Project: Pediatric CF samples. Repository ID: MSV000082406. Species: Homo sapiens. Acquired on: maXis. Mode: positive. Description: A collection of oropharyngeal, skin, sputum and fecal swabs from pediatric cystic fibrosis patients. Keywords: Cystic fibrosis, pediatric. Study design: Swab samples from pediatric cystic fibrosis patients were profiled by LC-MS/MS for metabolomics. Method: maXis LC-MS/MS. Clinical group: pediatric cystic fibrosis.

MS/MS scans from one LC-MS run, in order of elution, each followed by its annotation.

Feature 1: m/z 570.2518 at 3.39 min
249.1104 <100>(C14H17O4+) 181.0461 <21> 250.1151 <13> 337.1034 <11> 219.1017 <6>(C13H15O3+) 253.1373 <5> 187.0678 <5> 269.1185 <4> 221.0736 <4> 415.0898 <4> 181.0790 <3> 167.0349 <3> 338.1002 <3> 371.1410 <3> 223.0964 <3> 177.0555 <3> 385.1630 <3> 267.1513 <3> 190.9748 <3> 267.1241 <3> 260.0857 <3> 365.1349 <3> 305.0903 <3> 205.0408 <2> 363.1351 <2> 315.0714 <2> 337.2162 <2> 339.1076 <2> 251.0922 <2> 210.1125 <2> 123.0049 <2> 313.0602 <2> 374.9794 <2> 235.0897 <2> 507.2209 <2> 208.9875 <2>
ID: Likely formula C27H36O12 ([M+NH4]+, ion C27H40NO12+).
Ranked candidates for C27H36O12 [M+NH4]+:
  Lyoniside, COc1cc(C2c3c(cc(OC)c(O)c3OC)CC(CO)C2COC2OCC(O)C(O)C2O)cc(OC)c1O 13%
  COc1cc(C2c3c(cc(OC)c(OC4OCC(O)C(O)C4O)c3OC)CC(CO)C2CO)cc(OC)c1O 7%
  COc1cc(C2c3c(cc(OC)c(O)c3OC)CC(COC3C(O)OCC(O)C3O)C2CO)cc(OC)c1O 5%
  other 75%

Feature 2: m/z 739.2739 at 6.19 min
381.1299 <100>(C20H22NaO6+) 382.1318 <26> 737.2581 <12> 337.0989 <5> 395.1447 <5>(C21H24NaO6+) 737.5084 <5> 311.1255 <4> 383.1336 <4> 543.2041 <2> 338.1103 <2> 187.1044 <2> 353.1970 <2> 227.1660 <2> 739.2645 <2>(C40H44NaO12+ (precursor)) 598.7543 <2> 217.0418 <2> 317.1636 <2>
ID: The ion is C40H44NaO12+.

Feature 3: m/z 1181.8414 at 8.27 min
411.3601 <100>(C29H47O+) 591.4227 <57> 412.3618 <32> 592.4255 <24> 429.3706 <13>(C29H49O2+) 593.4343 <4> 413.3626 <3> 430.3709 <3>
ID: The ion is C70H117O14+.

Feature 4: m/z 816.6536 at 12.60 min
636.5900 <100>(C40H78NO4+) 654.5956 <60>(C44H78O3+•) 637.5990 <38> 655.6101 <37> 813.6369 <35> 281.2608 <27> 280.2578 <24> 117.0908 <17>(C6H13O2+) 177.1117 <14> 531.4117 <14> 115.0669 <13> 175.1454 <13> 356.3524 <13>(C22H46NO2+) 386.7917 <13> 619.5820 <12>(C44H75O+) 685.4621 <12> 156.1418 <11> 133.0125 <10>(C4H5O5+) 656.6102 <10>(C44H80O3+•) 600.5755 <10> 150.0965 <10> 638.5820 <10> 749.6361 <10> 813.5375 <10> 226.9461 <9> 115.0843 <9> 337.1013 <9> 814.5715 <8> 194.1191 <8> 618.5751 <8> 233.1714 <8> 269.2210 <8> 298.2680 <8> 759.5618 <8> 316.2747 <8> 505.3233 <8>
ID: Likely formula C46H89NO10 ([M+H]+, ion C46H90NO10+).
